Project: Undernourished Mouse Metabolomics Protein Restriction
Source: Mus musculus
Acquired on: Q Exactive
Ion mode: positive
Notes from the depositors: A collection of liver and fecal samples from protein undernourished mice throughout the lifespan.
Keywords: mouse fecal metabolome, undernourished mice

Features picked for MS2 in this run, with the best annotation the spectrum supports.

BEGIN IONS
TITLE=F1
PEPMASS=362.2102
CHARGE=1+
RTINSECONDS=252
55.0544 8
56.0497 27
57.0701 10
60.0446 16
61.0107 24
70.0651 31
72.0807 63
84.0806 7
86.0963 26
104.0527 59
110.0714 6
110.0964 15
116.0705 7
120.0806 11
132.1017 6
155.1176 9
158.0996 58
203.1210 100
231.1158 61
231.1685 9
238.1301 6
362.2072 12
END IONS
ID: C16H32N3O4S+; most likely C16H31N3O4S as [M+H]+. No structure assigned.
Assigned peaks: 362.2072 C16H32N3O4S+ precursor; 231.1158 C10H19N2O2S+; 203.1210 C9H19N2OS+; 158.0996 C8H16NS+; 155.1176 C8H15N2O+; 132.1017 C6H14NO2+; 120.0806 C8H10N+; 116.0705 C5H10NO2+; 110.0964 C7H12N+; 110.0714 C5H8N3+; 104.0527 C4H10NS+; 86.0963 C5H12N+; 84.0806 C5H10N+; 72.0807 C4H10N+; 70.0651 C4H8N+; 61.0107 C2H5S+; 60.0446 C2H6NO+; 57.0701 C4H9+; 56.0497 C3H6N+; 55.0544 C4H7+

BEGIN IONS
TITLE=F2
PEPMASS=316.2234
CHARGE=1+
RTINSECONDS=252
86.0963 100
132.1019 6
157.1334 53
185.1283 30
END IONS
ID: C15H30N3O4+; most likely C15H29N3O4 as [M+H]+. No structure assigned.
Possible structures for C15H29N3O4 [M+H]+ (probability): Ala-Ile-Ile, CCC(C)C(NC(=O)C(NC(=O)C(C)N)C(C)CC)C(=O)O (0.08); Ala-Ile-Leu, CCC(C)C(NC(=O)C(C)N)C(=O)NC(CC(C)C)C(=O)O (0.06); Ala-Leu-Ile, CCC(C)C(NC(=O)C(CC(C)C)NC(=O)C(C)N)C(=O)O (0.05); Ala-Leu-Leu, CC(C)CC(NC(=O)C(CC(C)C)NC(=O)C(C)N)C(=O)O (0.03); none of these (0.78)
Assigned peaks: 185.1283 C9H17N2O2+; 157.1334 C8H17N2O+; 132.1019 C6H14NO2+; 86.0963 C5H12N+

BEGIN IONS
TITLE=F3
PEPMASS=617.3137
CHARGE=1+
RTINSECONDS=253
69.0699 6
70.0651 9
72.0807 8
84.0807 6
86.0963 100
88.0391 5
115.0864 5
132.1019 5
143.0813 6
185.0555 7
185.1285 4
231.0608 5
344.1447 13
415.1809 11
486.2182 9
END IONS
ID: C26H45N6O11+; most likely C26H44N6O11 as [M+H]+. No structure assigned.
Assigned peaks: 486.2182 C20H32N5O9+; 415.1809 C17H27N4O8+; 344.1447 C14H22N3O7+; 231.0608 C8H11N2O6+; 185.1285 C9H17N2O2+; 185.0555 C7H9N2O4+; 143.0813 C6H11N2O2+; 132.1019 C6H14NO2+; 115.0864 C5H11N2O+; 88.0391 C3H6NO2+; 86.0963 C5H12N+; 84.0807 C5H10N+; 72.0807 C4H10N+; 70.0651 C4H8N+; 69.0699 C5H9+

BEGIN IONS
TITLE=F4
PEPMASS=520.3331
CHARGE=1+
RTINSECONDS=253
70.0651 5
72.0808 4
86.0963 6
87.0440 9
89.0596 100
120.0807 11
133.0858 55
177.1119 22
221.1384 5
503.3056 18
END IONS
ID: Composition C22H50NO12+; not identified further. Class: Organooxygen compounds.
Assigned peaks: 503.3056 C22H47O12+ (loss of NH3); 221.1384 C10H21O5+; 177.1119 C8H17O4+; 133.0858 C6H13O3+; 89.0596 C4H9O2+; 87.0440 C4H7O2+

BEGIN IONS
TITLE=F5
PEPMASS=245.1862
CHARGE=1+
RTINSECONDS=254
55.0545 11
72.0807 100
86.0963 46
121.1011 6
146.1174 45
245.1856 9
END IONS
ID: C12H25N2O3+; most likely C12H24N2O3 as [M+H]+. No structure assigned. Class: Carboxylic acids and derivatives.
Assigned peaks: 245.1856 C12H25N2O3+ precursor; 146.1174 C7H16NO2+ (loss of C5H9NO); 121.1011 C9H13+; 86.0963 C5H12N+; 72.0807 C4H10N+; 55.0545 C4H7+

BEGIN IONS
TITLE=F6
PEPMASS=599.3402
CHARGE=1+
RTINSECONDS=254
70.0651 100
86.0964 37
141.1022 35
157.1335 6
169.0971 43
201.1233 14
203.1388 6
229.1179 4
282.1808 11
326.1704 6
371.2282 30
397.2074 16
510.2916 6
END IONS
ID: C27H47N6O9+; most likely C27H46N6O9 as [M+H]+. No structure assigned. Class: Polypeptides.
Assigned peaks: 510.2916 C24H40N5O7+ (loss of C3H7NO2); 397.2074 C18H29N4O6+; 326.1704 C15H24N3O5+; 282.1808 C14H24N3O3+; 229.1179 C10H17N2O4+; 203.1388 C9H19N2O3+; 201.1233 C9H17N2O3+; 169.0971 C8H13N2O2+; 157.1335 C8H17N2O+; 141.1022 C7H13N2O+; 86.0964 C5H12N+; 70.0651 C4H8N+

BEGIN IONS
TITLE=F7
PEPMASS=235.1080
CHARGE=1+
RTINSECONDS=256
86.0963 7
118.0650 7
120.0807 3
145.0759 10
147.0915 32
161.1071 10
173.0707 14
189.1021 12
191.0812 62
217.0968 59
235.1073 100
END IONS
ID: Composition C12H15N2O3+; not identified further. Class: Diazanaphthalenes.
Assigned peaks: 235.1073 C12H15N2O3+ precursor; 217.0968 C12H13N2O2+ (loss of H2O); 191.0812 C10H11N2O2+ (loss of C2H4O); 189.1021 C11H13N2O+ (loss of CH2O2); 173.0707 C10H9N2O+ (loss of C2H6O2); 161.1071 C10H13N2+ (loss of C2H2O3); 147.0915 C9H11N2+ (loss of C3H4O3); 145.0759 C9H9N2+ (loss of C3H6O3); 120.0807 C8H10N+; 118.0650 C8H8N+

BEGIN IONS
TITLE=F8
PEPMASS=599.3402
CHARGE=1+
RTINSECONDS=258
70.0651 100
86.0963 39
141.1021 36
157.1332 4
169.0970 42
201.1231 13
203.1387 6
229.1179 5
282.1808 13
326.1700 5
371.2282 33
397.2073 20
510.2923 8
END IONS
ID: C27H47N6O9+; most likely C27H46N6O9 as [M+H]+. No structure assigned.
Assigned peaks: 510.2923 C24H40N5O7+ (loss of C3H7NO2); 397.2073 C18H29N4O6+; 326.1700 C15H24N3O5+; 282.1808 C14H24N3O3+; 229.1179 C10H17N2O4+; 203.1387 C9H19N2O3+; 201.1231 C9H17N2O3+; 169.0970 C8H13N2O2+; 157.1332 C8H17N2O+; 141.1021 C7H13N2O+; 86.0963 C5H12N+; 70.0651 C4H8N+

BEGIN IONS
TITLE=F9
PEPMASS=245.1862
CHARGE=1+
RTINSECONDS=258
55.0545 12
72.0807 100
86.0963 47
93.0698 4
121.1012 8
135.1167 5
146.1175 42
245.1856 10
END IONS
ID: C12H25N2O3+; most likely C12H24N2O3 as [M+H]+. No structure assigned.
Assigned peaks: 245.1856 C12H25N2O3+ precursor; 146.1175 C7H16NO2+ (loss of C5H9NO); 135.1167 C10H15+; 121.1012 C9H13+; 93.0698 C7H9+; 86.0963 C5H12N+; 72.0807 C4H10N+; 55.0545 C4H7+

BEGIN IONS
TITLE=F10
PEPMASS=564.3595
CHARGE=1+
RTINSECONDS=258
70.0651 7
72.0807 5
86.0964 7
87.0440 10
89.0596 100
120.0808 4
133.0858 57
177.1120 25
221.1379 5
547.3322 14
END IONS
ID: Composition C24H54NO13+; not identified further. Class: Organooxygen compounds.
Assigned peaks: 547.3322 C24H51O13+ (loss of NH3); 221.1379 C10H21O5+; 177.1120 C8H17O4+; 133.0858 C6H13O3+; 89.0596 C4H9O2+; 87.0440 C4H7O2+

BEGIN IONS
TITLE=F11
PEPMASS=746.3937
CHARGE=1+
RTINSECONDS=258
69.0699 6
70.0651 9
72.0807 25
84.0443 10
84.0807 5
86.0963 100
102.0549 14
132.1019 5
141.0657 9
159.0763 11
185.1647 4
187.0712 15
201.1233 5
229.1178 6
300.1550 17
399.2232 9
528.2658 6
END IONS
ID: C32H56N7O13+; most likely C32H55N7O13 as [M+H]+. No structure assigned. Class: Carboxylic acids and derivatives.
Assigned peaks: 300.1550 C13H22N3O5+; 229.1178 C10H17N2O4+; 201.1233 C9H17N2O3+; 187.0712 C7H11N2O4+; 185.1647 C10H21N2O+; 159.0763 C6H11N2O3+; 141.0657 C6H9N2O2+; 132.1019 C6H14NO2+; 102.0549 C4H8NO2+; 86.0963 C5H12N+; 84.0807 C5H10N+; 84.0443 C4H6NO+; 72.0807 C4H10N+; 70.0651 C4H8N+; 69.0699 C5H9+

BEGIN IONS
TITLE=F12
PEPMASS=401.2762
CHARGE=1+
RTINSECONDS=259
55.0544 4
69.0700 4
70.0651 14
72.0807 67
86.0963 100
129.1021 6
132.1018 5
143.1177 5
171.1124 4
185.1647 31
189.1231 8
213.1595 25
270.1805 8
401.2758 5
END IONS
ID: C19H37N4O5+; most likely C19H36N4O5 as [M+H]+. No structure assigned. Class: Polypeptides.
Assigned peaks: 401.2758 C19H37N4O5+ precursor; 270.1805 C13H24N3O3+; 213.1595 C11H21N2O2+; 189.1231 C8H17N2O3+; 185.1647 C10H21N2O+; 171.1124 C8H15N2O2+; 143.1177 C7H15N2O+; 132.1018 C6H14NO2+; 129.1021 C6H13N2O+; 86.0963 C5H12N+; 72.0807 C4H10N+; 70.0651 C4H8N+; 69.0700 C5H9+; 55.0544 C4H7+

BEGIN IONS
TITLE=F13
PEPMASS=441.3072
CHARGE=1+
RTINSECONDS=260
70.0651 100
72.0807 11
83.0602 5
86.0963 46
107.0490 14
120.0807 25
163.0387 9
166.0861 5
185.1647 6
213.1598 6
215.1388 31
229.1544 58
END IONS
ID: C22H41N4O5+; most likely C22H40N4O5 as [M+H]+. No structure assigned. Class: Polypeptides.
Assigned peaks: 229.1544 C11H21N2O3+; 215.1388 C10H19N2O3+; 213.1598 C11H21N2O2+; 185.1647 C10H21N2O+; 166.0861 C9H12NO2+; 163.0387 C9H7O3+; 120.0807 C8H10N+; 107.0490 C7H7O+; 86.0963 C5H12N+; 83.0602 C4H7N2+; 72.0807 C4H10N+; 70.0651 C4H8N+

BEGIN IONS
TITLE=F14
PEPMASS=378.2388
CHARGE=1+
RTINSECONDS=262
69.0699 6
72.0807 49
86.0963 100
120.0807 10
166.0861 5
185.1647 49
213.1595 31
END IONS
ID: C20H32N3O4+; most likely C20H31N3O4 as [M+H]+. No structure assigned. Class: Polypeptides.
Possible structures for C20H31N3O4 [M+H]+ (probability): Ile-Val-Phe, CCC(C)C(N)C(=O)NC(C(=O)NC(Cc1ccccc1)C(=O)O)C(C)C (0.44); Leu-Val-Phe, CC(C)CC(N)C(=O)NC(C(=O)NC(Cc1ccccc1)C(=O)O)C(C)C (0.04); Val-Ile-Phe, CCC(C)C(NC(=O)C(N)C(C)C)C(=O)NC(Cc1ccccc1)C(=O)O (0.03); none of these (0.49)
Assigned peaks: 213.1595 C11H21N2O2+; 185.1647 C10H21N2O+; 166.0861 C9H12NO2+; 120.0807 C8H10N+; 86.0963 C5H12N+; 72.0807 C4H10N+; 69.0699 C5H9+

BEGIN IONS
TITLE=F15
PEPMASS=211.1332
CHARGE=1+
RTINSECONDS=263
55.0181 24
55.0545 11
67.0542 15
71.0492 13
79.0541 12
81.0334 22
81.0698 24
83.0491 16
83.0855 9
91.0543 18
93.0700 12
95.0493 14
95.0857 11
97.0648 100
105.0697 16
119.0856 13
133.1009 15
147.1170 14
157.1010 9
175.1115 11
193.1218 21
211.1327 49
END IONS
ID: C12H19O3+; most likely C12H18O3 as [M+H]+. No structure assigned.
Assigned peaks: 211.1327 C12H19O3+ precursor; 193.1218 C12H17O2+ (loss of H2O); 175.1115 C12H15O+ (loss of 2 H2O); 157.1010 C12H13+ (loss of 3 H2O); 147.1170 C11H15+ (loss of CH2O2 + H2O); 133.1009 C10H13+ (loss of C2H6O3); 119.0856 C9H11+ (loss of C3H8O3); 105.0697 C8H9+; 97.0648 C6H9O+; 95.0857 C7H11+; 95.0493 C6H7O+; 93.0700 C7H9+; 91.0543 C7H7+; 83.0855 C6H11+; 83.0491 C5H7O+; 81.0698 C6H9+; 81.0334 C5H5O+; 79.0541 C6H7+; 71.0492 C4H7O+; 67.0542 C5H7+; 55.0545 C4H7+; 55.0181 C3H3O+

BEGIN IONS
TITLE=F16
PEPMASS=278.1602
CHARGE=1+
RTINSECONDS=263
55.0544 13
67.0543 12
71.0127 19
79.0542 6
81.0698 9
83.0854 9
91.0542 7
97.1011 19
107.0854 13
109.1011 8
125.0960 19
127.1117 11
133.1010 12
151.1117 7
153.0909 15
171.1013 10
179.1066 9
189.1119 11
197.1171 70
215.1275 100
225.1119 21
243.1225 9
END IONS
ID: C12H24NO6+; most likely C12H20O6 as [M+NH4]+. No structure assigned.
Possible structures for C12H20O6 [M+NH4]+ (probability): O=C(O)CCCCCCCC(=O)CC(O)C(=O)O (in silico) (0.13); 8-[(2S,4S)-2,4-dihydroxy-3-oxooxolan-2-yl]octanoic acid, O=C(O)CCCCCCCC1(O)OCC(O)C1=O (0.09); none of these (0.78)
Assigned peaks: 243.1225 C12H19O5+ (loss of H2O + NH3); 225.1119 C12H17O4+ (loss of 2 H2O + NH3); 215.1275 C11H19O4+ (loss of CH5NO2); 197.1171 C11H17O3+ (loss of CH7NO3); 189.1119 C9H17O4+ (loss of C3H7NO2); 179.1066 C11H15O2+ (loss of CH9NO4); 171.1013 C9H15O3+; 153.0909 C9H13O2+; 151.1117 C10H15O+; 133.1010 C10H13+; 127.1117 C8H15O+; 125.0960 C8H13O+; 109.1011 C8H13+; 107.0854 C8H11+; 97.1011 C7H13+; 91.0542 C7H7+; 83.0854 C6H11+; 81.0698 C6H9+; 79.0542 C6H7+; 71.0127 C3H3O2+; 67.0543 C5H7+; 55.0544 C4H7+

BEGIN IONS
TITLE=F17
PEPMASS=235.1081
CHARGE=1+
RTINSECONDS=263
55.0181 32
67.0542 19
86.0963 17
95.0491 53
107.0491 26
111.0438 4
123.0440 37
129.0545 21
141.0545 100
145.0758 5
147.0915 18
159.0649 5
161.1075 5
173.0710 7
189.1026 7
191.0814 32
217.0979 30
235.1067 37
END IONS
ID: Composition C12H15N2O3+; not identified further.
Possible structures for C12H14N2O3 [M+H]+ (probability): RH-1, CC1=C(N2CC2)C(=O)C(CO)=C(N2CC2)C1=O (0.07); 4-(2-hydroxyethyl)-6,7-dimethyl-1H-quinoxaline-2,3-dione, Cc1cc2[nH]c(=O)c(=O)n(CCO)c2cc1C (0.06); none of these (0.87)
Assigned peaks: 235.1067 C12H15N2O3+ precursor; 217.0979 C12H13N2O2+ (loss of H2O); 191.0814 C10H11N2O2+ (loss of C2H4O); 189.1026 C11H13N2O+ (loss of CH2O2); 173.0710 C10H9N2O+ (loss of C2H6O2); 161.1075 C10H13N2+ (loss of C2H2O3); 147.0915 C9H11N2+ (loss of C3H4O3); 145.0758 C9H9N2+ (loss of C3H6O3); 141.0545 C7H9O3+ (loss of C5H6N2); 129.0545 C6H9O3+; 123.0440 C7H7O2+; 111.0438 C6H7O2+; 107.0491 C7H7O+; 95.0491 C6H7O+; 67.0542 C5H7+; 55.0181 C3H3O+

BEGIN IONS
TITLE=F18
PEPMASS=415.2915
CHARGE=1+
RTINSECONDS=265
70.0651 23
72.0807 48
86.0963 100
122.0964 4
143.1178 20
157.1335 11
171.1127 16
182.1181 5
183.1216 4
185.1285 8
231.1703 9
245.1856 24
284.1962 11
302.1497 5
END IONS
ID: C20H39N4O5+; most likely C20H38N4O5 as [M+H]+. No structure assigned. Class: Polypeptides.
Possible structures for C20H38N4O5 [M+H]+ (probability): CCC(C)C(NC(=O)C(NC(=O)C(NC(=O)C(C)N)C(C)CC)C(C)C)C(=O)O (in silico) (0.07); CCC(C)C(NC(=O)C(C)N)C(=O)NC(C(=O)NC(CC(C)C)C(=O)O)C(C)C (in silico) (0.03); none of these (0.90)
Assigned peaks: 284.1962 C14H26N3O3+; 245.1856 C12H25N2O3+; 231.1703 C11H23N2O3+; 185.1285 C9H17N2O2+; 182.1181 C10H16NO2+; 171.1127 C8H15N2O2+; 157.1335 C8H17N2O+; 143.1178 C7H15N2O+; 122.0964 C8H12N+; 86.0963 C5H12N+; 72.0807 C4H10N+; 70.0651 C4H8N+

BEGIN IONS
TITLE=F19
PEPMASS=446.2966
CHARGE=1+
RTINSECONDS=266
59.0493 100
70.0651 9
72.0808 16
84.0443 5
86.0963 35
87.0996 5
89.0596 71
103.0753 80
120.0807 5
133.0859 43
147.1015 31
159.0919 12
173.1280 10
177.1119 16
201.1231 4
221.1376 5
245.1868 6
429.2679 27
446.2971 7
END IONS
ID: Composition C19H44NO10+; not identified further. Class: Organooxygen compounds.
Assigned peaks: 446.2971 C19H44NO10+ precursor; 429.2679 C19H41O10+ (loss of NH3); 221.1376 C10H21O5+; 177.1119 C8H17O4+; 147.1015 C7H15O3+; 133.0859 C6H13O3+; 103.0753 C5H11O2+; 89.0596 C4H9O2+; 59.0493 C3H7O+

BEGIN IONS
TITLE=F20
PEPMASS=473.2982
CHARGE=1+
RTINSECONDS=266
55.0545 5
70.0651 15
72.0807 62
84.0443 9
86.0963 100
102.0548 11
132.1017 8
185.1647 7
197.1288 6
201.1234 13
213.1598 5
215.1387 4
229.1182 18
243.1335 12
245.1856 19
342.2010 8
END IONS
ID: C22H41N4O7+; most likely C22H40N4O7 as [M+H]+. No structure assigned.
Assigned peaks: 342.2010 C16H28N3O5+; 245.1856 C12H25N2O3+; 243.1335 C11H19N2O4+; 229.1182 C10H17N2O4+; 215.1387 C10H19N2O3+; 213.1598 C11H21N2O2+; 201.1234 C9H17N2O3+; 197.1288 C10H17N2O2+; 185.1647 C10H21N2O+; 132.1017 C6H14NO2+; 102.0548 C4H8NO2+; 86.0963 C5H12N+; 84.0443 C4H6NO+; 72.0807 C4H10N+; 70.0651 C4H8N+; 55.0545 C4H7+

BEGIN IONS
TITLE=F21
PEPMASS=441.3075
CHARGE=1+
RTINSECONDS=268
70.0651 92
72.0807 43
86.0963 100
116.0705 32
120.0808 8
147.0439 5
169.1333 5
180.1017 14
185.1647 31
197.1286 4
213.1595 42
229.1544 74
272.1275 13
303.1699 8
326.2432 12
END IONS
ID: C22H41N4O5+; most likely C22H40N4O5 as [M+H]+. No structure assigned. Class: Polypeptides.
Assigned peaks: 326.2432 C17H32N3O3+; 229.1544 C11H21N2O3+; 213.1595 C11H21N2O2+; 197.1286 C10H17N2O2+; 185.1647 C10H21N2O+; 180.1017 C10H14NO2+; 169.1333 C9H17N2O+; 147.0439 C9H7O2+; 120.0808 C8H10N+; 116.0705 C5H10NO2+; 86.0963 C5H12N+; 72.0807 C4H10N+; 70.0651 C4H8N+

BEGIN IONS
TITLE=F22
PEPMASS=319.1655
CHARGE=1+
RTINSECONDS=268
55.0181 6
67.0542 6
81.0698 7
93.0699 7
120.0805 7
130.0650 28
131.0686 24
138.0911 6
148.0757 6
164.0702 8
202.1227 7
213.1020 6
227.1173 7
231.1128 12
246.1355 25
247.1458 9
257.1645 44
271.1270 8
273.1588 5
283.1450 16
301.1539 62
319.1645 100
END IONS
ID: C17H23N2O4+; most likely C17H22N2O4 as [M+H]+. No structure assigned.
Possible structures for C17H22N2O4 [M+H]+ (probability): CCc1c(Cc2[nH]c(C(=O)O)c(C)c2CC)[nH]c(C(=O)O)c1C (0.20); none of these (0.80)
Assigned peaks: 319.1645 C17H23N2O4+ precursor; 301.1539 C17H21N2O3+ (loss of H2O); 273.1588 C16H21N2O2+ (loss of CH2O2); 257.1645 C16H21N2O+ (loss of CH2O3); 246.1355 C14H18N2O2+•; 231.1128 C13H15N2O2+ (loss of C4H8O2); 227.1173 C14H15N2O+ (loss of C3H8O3); 213.1020 C13H13N2O+; 202.1227 C13H16NO+; 164.0702 C9H10NO2+; 148.0757 C9H10NO+; 138.0911 C8H12NO+; 130.0650 C9H8N+; 120.0805 C8H10N+; 93.0699 C7H9+; 81.0698 C6H9+; 67.0542 C5H7+; 55.0181 C3H3O+

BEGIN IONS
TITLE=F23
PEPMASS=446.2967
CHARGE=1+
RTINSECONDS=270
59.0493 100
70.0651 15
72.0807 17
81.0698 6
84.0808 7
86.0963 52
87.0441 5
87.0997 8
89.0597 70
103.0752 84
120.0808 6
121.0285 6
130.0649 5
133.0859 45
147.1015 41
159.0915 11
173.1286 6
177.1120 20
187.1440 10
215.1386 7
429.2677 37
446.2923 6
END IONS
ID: Composition C19H44NO10+; not identified further. Class: Organooxygen compounds.
Assigned peaks: 446.2923 C19H44NO10+ precursor; 429.2677 C19H41O10+ (loss of NH3); 177.1120 C8H17O4+; 147.1015 C7H15O3+; 133.0859 C6H13O3+; 121.0285 C7H5O2+; 103.0752 C5H11O2+; 89.0597 C4H9O2+; 87.0441 C4H7O2+; 81.0698 C6H9+; 59.0493 C3H7O+

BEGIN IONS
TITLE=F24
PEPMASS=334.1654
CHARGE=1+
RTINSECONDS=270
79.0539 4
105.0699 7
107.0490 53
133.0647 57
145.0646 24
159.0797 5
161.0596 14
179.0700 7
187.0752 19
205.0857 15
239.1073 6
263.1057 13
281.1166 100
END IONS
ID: C18H24NO5+; most likely C18H20O5 as [M+NH4]+. No structure assigned.
Assigned peaks: 281.1166 C18H17O3+ (loss of 2 H2O + NH3); 263.1057 C18H15O2+ (loss of H9NO3); 239.1073 C16H15O2+ (loss of C2H9NO3); 205.0857 C12H13O3+; 187.0752 C12H11O2+; 179.0700 C10H11O3+; 161.0596 C10H9O2+; 159.0797 C11H11O+; 145.0646 C10H9O+; 133.0647 C9H9O+; 107.0490 C7H7O+; 105.0699 C8H9+; 79.0539 C6H7+

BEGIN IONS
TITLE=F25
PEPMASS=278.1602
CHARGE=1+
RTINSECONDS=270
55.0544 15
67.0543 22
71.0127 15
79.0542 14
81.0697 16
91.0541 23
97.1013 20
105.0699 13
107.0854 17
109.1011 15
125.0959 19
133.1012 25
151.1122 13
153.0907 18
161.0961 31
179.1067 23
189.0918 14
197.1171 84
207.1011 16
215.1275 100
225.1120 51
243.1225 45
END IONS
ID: C12H24NO6+; most likely C12H20O6 as [M+NH4]+. No structure assigned.
Possible structures for C12H20O6 [M+NH4]+ (probability): O=C(O)CCCCCCCC(=O)CC(O)C(=O)O (in silico) (0.13); 8-[(2S,4S)-2,4-dihydroxy-3-oxooxolan-2-yl]octanoic acid, O=C(O)CCCCCCCC1(O)OCC(O)C1=O (0.09); none of these (0.78)
Assigned peaks: 243.1225 C12H19O5+ (loss of H2O + NH3); 225.1120 C12H17O4+ (loss of 2 H2O + NH3); 215.1275 C11H19O4+ (loss of CH5NO2); 207.1011 C12H15O3+ (loss of H9NO3); 197.1171 C11H17O3+ (loss of CH7NO3); 189.0918 C12H13O2+ (loss of H11NO4); 179.1067 C11H15O2+ (loss of CH9NO4); 161.0961 C11H13O+; 153.0907 C9H13O2+; 151.1122 C10H15O+; 133.1012 C10H13+; 125.0959 C8H13O+; 109.1011 C8H13+; 107.0854 C8H11+; 105.0699 C8H9+; 97.1013 C7H13+; 91.0541 C7H7+; 81.0697 C6H9+; 79.0542 C6H7+; 71.0127 C3H3O2+; 67.0543 C5H7+; 55.0544 C4H7+
